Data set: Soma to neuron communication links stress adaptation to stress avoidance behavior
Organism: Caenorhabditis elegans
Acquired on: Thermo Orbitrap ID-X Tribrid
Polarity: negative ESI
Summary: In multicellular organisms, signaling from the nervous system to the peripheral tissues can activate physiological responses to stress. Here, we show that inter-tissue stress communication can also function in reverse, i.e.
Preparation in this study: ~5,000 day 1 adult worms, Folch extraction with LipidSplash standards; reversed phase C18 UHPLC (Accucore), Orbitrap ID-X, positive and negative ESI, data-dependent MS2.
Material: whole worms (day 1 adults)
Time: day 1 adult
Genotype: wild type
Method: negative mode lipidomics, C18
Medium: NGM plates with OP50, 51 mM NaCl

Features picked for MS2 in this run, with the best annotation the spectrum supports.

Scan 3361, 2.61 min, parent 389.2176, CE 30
52.8971:9 59.0137:100[C2H3O2-] 87.0086:13[C3H3O3-] 115.0399:12[C5H7O3-]
Assignment: Ion formula C19H33O8-; adduct and structure open.

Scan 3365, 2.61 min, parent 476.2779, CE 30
59.0138:2 61.9883:1 140.0117:2 196.0379:9[C5H11NO5P-] 214.0487:2 279.2330:100[C18H31O2-] 280.2363:3 476.2779:10[C23H43NO7P- precursor]
Assignment: LPE 18:2, C23H44NO7P, [M-H]-; lysophosphatidylethanolamine by its class-specific fragments.

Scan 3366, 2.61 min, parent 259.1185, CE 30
59.0139:53[C2H3O2-] 87.0086:100[C3H3O3-] 97.0663:13[C6H9O-] 99.0454:15[C5H7O2-] 111.0820:17[C7H11O-] 113.0612:20[C6H9O2-] 143.0717:14[C7H11O3-] 259.1189:79[C12H19O6- precursor]
Assignment: Ion formula C12H19O6-; adduct and structure open.

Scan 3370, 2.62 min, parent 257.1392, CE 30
59.0140:36[C2H3O2-] 87.0090:60[C3H3O3-] 137.0605:38[C8H9O2-] 153.0927:49[C9H13O2-] 155.0714:49[C8H11O3-] 195.1043:38 213.1132:36[C11H17O4- (C2H4O lost)] 257.1401:100[C13H21O5- precursor]
Assignment: Ion formula C13H21O5-; adduct and structure open.

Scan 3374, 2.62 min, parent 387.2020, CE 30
59.0138:100[C2H3O2-] 87.0086:28[C3H3O3-] 99.0456:19[C5H7O2-] 151.0498:15 387.2026:33[C19H31O8- precursor]
Assignment: Ion formula C19H31O8-; adduct and structure open.

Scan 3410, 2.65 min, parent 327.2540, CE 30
59.0138:17[C2H3O2-] 113.0609:13[C6H9O2-] 309.2446:15 327.2550:100[C19H35O4- precursor]
Assignment: Ion formula C19H35O4-; adduct and structure open.

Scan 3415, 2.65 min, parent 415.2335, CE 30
59.0138:100[C2H3O2-] 87.0088:24[C3H3O3-] 143.0711:29[C7H11O3-] 415.2366:25[C21H35O8- precursor]
Assignment: Ion formula C21H35O8-; adduct and structure open.

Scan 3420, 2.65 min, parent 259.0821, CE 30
59.0138:63[C2H3O2-] 87.0087:100[C3H3O3-] 99.0451:31[C5H7O2-] 106.1317:19 143.0723:19[C7H11O3-] 259.0834:50[C11H15O7- precursor]
Assignment: Ion formula C11H15O7-; adduct and structure open.

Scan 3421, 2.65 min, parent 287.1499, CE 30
59.0138:100[C2H3O2-] 214.2251:12 253.1785:14
Assignment: Ion formula C14H23O6-; adduct and structure open.

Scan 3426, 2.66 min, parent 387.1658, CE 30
59.0139:100[C2H3O2-] 87.0086:44[C3H3O3-] 172.8274:22 376.0786:26
Assignment: Ion formula C18H27O9-; adduct and structure open.

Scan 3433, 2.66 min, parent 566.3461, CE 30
61.9882:2 224.0693:4[C7H15NO5P-] 242.0798:3 267.2329:100[C17H31O2-] 268.2363:5 492.3097:31[C24H47NO7P- (C3H6O2 lost)] 493.3132:2
Assignment: Ion formula C27H53NO9P-; adduct and structure open. Likely class: Glycerophospholipids.

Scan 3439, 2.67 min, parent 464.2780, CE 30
52.9107:1 140.0114:2 144.9877:1 194.9849:1 214.0501:2 267.1956:2 267.2034:2 267.2329:100[C17H31O2-] 267.2704:3 326.0067:1 464.2792:4[C22H43NO7P- precursor]
Assignment: Level 3: LPE 17:1 | C22H44NO7P | [M-H]-.

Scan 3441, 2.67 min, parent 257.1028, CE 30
59.0137:67[C2H3O2-] 63.0379:47 63.9104:45 85.9974:57 87.0086:73[C3H3O3-] 143.1348:60 153.0923:79[C9H13O2-] 197.0823:55[C10H13O4- (C2H4O2 lost)] 239.0925:54[C12H15O5- (H2O lost)] 257.1061:100
Assignment: Ion formula C12H17O6-; adduct and structure open.

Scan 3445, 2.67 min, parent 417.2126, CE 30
59.0139:100[C2H3O2-] 87.0092:33[C3H3O3-] 235.8394:24 364.3053:25
Assignment: Ion formula C20H33O9-; adduct and structure open.

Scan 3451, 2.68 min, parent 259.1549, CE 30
50.8995:17 59.0139:68[C2H3O2-] 73.0293:19[C3H5O2-] 87.0088:100[C3H3O3-] 99.0453:20[C5H7O2-] 153.0919:15[C9H13O2-] 259.1550:39[C13H23O5- precursor]
Assignment: Ion formula C13H23O5-; adduct and structure open.

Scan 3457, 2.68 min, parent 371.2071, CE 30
59.0139:100[C2H3O2-] 87.0085:43[C3H3O3-] 157.8218:35 292.7345:38 337.2770:44 371.2078:75[C19H31O7- precursor]
Assignment: Ion formula C19H31O7-; adduct and structure open.

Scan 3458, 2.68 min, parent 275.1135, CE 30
59.0139:100[C2H3O2-] 67.9390:40 68.0001:36 87.0092:44[C3H3O3-] 143.0720:44[C7H11O3-]
Assignment: Ion formula C12H19O7-; adduct and structure open.

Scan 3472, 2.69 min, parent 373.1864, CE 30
59.0139:100[C2H3O2-] 62.0922:16 87.0090:28[C3H3O3-] 97.0666:17[C6H9O-] 113.0602:21[C6H9O2-] 141.1385:23 313.1660:26[C16H25O6- (C2H4O2 lost)] 357.0142:35
Assignment: Ion formula C18H29O8-; adduct and structure open.

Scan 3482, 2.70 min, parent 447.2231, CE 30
59.0139:100[C2H3O2-] 87.0087:54[C3H3O3-] 113.0614:51[C6H9O2-] 225.0080:48
Assignment: Ion formula C21H35O10-; adduct and structure open.

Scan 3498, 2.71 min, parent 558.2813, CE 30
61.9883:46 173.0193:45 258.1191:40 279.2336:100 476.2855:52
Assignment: Unassigned.

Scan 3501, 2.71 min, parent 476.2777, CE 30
59.0138:4 61.9883:3 99.0451:1 140.0115:2 196.0380:11[C5H11NO5P-] 214.0482:3 279.2330:100[C18H31O2-] 280.2363:3 476.2777:12[C23H43NO7P- precursor]
Assignment: Fragments are those of a lysophosphatidylethanolamine. Mass fits LPE 18:2, C23H44NO7P, as [M-H]-.

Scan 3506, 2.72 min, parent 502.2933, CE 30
116.0038:4 305.2487:100[C20H33O2-] 306.2521:5 318.2912:4 323.3199:4 354.0436:4
Assignment: Ion C25H45NO7P-, likely [M-H]- of C25H46NO7P; structure open.

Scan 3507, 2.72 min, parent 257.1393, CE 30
57.0347:47[C3H5O-] 59.0136:41[C2H3O2-] 74.0626:32 87.0089:57[C3H3O3-] 153.0913:62[C9H13O2-] 184.0765:27 257.1393:100[C13H21O5- precursor]
Assignment: Ion formula C13H21O5-; adduct and structure open.

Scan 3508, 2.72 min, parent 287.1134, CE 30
54.9116:21 59.0137:100[C2H3O2-] 87.0094:31[C3H3O3-] 287.1143:40[C13H19O7- precursor]
Assignment: Ion formula C13H19O7-; adduct and structure open.

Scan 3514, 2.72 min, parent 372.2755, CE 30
59.0141:88[C2H3O2-] 89.0247:34[C3H5O3-] 109.0231:26 200.0824:26 249.2224:38[C17H29O-] 282.2419:25 312.2549:100[C18H34NO3- (C2H4O2 lost)]
Assignment: Ion formula C20H38NO5-; adduct and structure open.

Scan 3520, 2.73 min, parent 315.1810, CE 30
59.0137:100[C2H3O2-] 87.0089:35[C3H3O3-] 238.1066:19 297.2415:25 310.1430:20 315.1833:37[C16H27O6- precursor]
Assignment: Ion formula C16H27O6-; adduct and structure open.

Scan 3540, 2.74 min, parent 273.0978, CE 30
57.0345:24[C3H5O-] 59.0136:100[C2H3O2-] 61.9031:15 84.8818:16 87.0090:36[C3H3O3-] 115.0761:17[C6H11O2-] 169.0872:17[C9H13O3-] 213.0774:67[C10H13O5- (C2H4O2 lost)] 229.1961:28 273.0986:60[C12H17O7- precursor]
Assignment: Ion formula C12H17O7-; adduct and structure open.

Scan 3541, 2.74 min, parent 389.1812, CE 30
57.0348:12[C3H5O-] 59.0138:100[C2H3O2-] 77.0351:10 79.9839:9 188.0813:9
Assignment: Ion formula C18H29O9-; adduct and structure open.

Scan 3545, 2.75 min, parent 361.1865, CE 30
59.0139:85[C2H3O2-] 132.0487:9 301.1656:100[C15H25O6- (C2H4O2 lost)]
Assignment: Ion formula C17H29O8-; adduct and structure open.

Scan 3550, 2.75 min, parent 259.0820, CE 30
59.0138:40[C2H3O2-] 73.0296:21[C3H5O2-] 87.0087:100[C3H3O3-] 99.0453:14[C5H7O2-] 104.0763:13 127.0767:14[C7H11O2-] 215.0946:16 259.0852:33[C11H15O7- precursor]
Assignment: Ion formula C11H15O7-; adduct and structure open.

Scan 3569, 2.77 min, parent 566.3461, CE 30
168.0431:1 224.0693:10[C7H15NO5P-] 242.0798:2 267.2329:100[C17H31O2-] 268.2365:5 492.3097:54[C24H47NO7P- (C3H6O2 lost)] 493.3129:4
Assignment: Ion formula C27H53NO9P-; adduct and structure open. Likely class: Glycerophospholipids.

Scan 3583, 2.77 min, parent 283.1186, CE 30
59.0138:53[C2H3O2-] 83.0500:100[C5H7O-] 239.1649:58 280.2314:52
Assignment: Ion formula C14H19O6-; adduct and structure open.

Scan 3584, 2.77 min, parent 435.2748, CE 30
59.0138:100[C2H3O2-] 99.0446:10[C5H7O2-] 226.9983:9 257.1204:10 419.1192:26
Assignment: Ion formula C25H39O6-; adduct and structure open.
